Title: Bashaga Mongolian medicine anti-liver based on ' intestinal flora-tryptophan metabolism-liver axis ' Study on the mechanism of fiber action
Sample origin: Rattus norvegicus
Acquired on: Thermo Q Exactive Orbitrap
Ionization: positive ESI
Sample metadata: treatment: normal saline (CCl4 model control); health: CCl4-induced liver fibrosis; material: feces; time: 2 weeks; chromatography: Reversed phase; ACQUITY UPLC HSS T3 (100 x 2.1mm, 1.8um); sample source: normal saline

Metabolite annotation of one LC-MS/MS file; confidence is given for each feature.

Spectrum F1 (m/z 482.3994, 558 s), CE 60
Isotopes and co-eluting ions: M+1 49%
[95.0861, 1.00] C7H11+;
[81.0706, 0.65] C6H9+;
[93.0705, 0.59] C7H9+;
[105.0703, 0.58] C8H9+;
[67.0551, 0.57] C5H7+;
[119.0859, 0.53] C9H11+;
[107.0860, 0.51] C8H11+;
[91.0548, 0.50] C7H7+;
[79.0550, 0.40] C6H7+;
[109.1017, 0.37] C8H13+;
[121.1017, 0.35] C9H13+;
[55.0551, 0.34] C4H7+;
[133.1016, 0.33] C10H13+;
[131.0856, 0.22] C10H11+
-> Ion formula C32H52NO2+; adduct and structure open. Another ion of the same compound would help confirm this. Confidence 0.91.

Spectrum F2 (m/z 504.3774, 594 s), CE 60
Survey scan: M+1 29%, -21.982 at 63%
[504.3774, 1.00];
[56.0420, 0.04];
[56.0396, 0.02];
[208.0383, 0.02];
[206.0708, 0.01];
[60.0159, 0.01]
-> Not annotated.

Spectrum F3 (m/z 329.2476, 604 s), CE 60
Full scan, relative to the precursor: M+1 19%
[91.0549, 1.00] C7H7+;
[93.0705, 0.61] C7H9+;
[67.0551, 0.60] C5H7+;
[79.0550, 0.59] C6H7+;
[105.0703, 0.55] C8H9+;
[81.0706, 0.46] C6H9+;
[131.0857, 0.45] C10H11+;
[329.2477, 0.39] precursor;
[117.0703, 0.37] C9H9+;
[95.0861, 0.29] C7H11+;
[119.0858, 0.27] C9H11+;
[145.1012, 0.26] C11H13+;
[107.0859, 0.23] C8H11+;
[55.0551, 0.22] C4H7+
-> C22H32O2, seen as [M+H]+: FA 22:6.

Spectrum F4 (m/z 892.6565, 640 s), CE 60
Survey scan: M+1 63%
[89.0604, 1.00] C4H9O2+;
[133.0860, 0.31] C6H13O3+;
[71.0864, 0.29] C5H11+;
[85.1019, 0.26] C6H13+;
[87.0447, 0.11] C4H7O2+;
[73.0658, 0.09] C4H9O+;
[331.9414, 0.07];
[520.2943, 0.06];
[94.1281, 0.06];
[75.0236, 0.06];
[65.9368, 0.05]
-> Ion C44H94NO16+, likely [M+NH4]+ of C44H90O16; structure open. Confidence 0.90.
Ranked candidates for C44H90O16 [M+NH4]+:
  48% CCCCCCCCCCCCCCOCCOCCOCCOCCOCCOCCOCCOCCOCCOCCOCCOCCOCCOCCOCCO
  52% not listed

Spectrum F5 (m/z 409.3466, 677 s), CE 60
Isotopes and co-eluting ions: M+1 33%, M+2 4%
[81.0706, 1.00] C6H9+;
[95.0861, 0.87] C7H11+;
[67.0551, 0.69] C5H7+;
[107.0860, 0.62] C8H11+;
[119.0859, 0.61] C9H11+;
[105.0704, 0.59] C8H9+;
[91.0549, 0.58] C7H7+;
[93.0705, 0.55] C7H9+;
[79.0550, 0.54] C6H7+;
[55.0552, 0.48] C4H7+;
[109.1016, 0.47] C8H13+;
[121.1014, 0.44] C9H13+;
[133.1014, 0.37] C10H13+;
[69.0707, 0.29] C5H9+
-> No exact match. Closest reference: ergocalciferol, C=C1CCC(O)CC1=CC=C1CCCC2(C)C1CCC2C(C)C=CC(C)C(C)C ([M+H]+ 397.3465), shifted by +12.0000 (+C). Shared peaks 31, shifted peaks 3. Likely C29H44O, observed as [M+H]+. The scaffold is a hypothesis.

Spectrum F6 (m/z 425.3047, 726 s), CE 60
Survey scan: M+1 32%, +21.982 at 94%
[81.0706, 1.00] C6H9+;
[95.0862, 0.36] C7H11+;
[93.0704, 0.34] C7H9+;
[79.0550, 0.32] C6H7+;
[67.0550, 0.31] C5H7+;
[167.0707, 0.28] C9H11O3+;
[69.0707, 0.22] C5H9+;
[55.0552, 0.22] C4H7+;
[109.1015, 0.18] C8H13+;
[105.0703, 0.18] C8H9+;
[91.0548, 0.17] C7H7+;
[107.0861, 0.15] C8H11+;
[121.1013, 0.15] C9H13+;
[123.1170, 0.07] C9H15+
-> Best ion formula, uncertain: C28H41O3+. Confidence 0.80.

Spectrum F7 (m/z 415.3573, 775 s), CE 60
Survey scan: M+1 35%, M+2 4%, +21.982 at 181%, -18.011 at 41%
[119.0858, 1.00] C9H11+;
[95.0863, 0.85] C7H11+;
[81.0704, 0.81] C6H9+;
[67.0550, 0.78] C5H7+;
[105.0704, 0.74] C8H9+;
[93.0703, 0.68] C7H9+;
[91.0548, 0.57] C7H7+;
[109.1015, 0.49] C8H13+;
[397.3467, 0.49];
[107.0859, 0.46] C8H11+;
[69.0707, 0.46] C5H9+;
[55.0552, 0.45] C4H7+;
[79.0551, 0.45] C6H7+;
[111.0805, 0.38] C7H11O+
-> Ion formula C28H47O2+; adduct and structure open. Confidence 0.99.
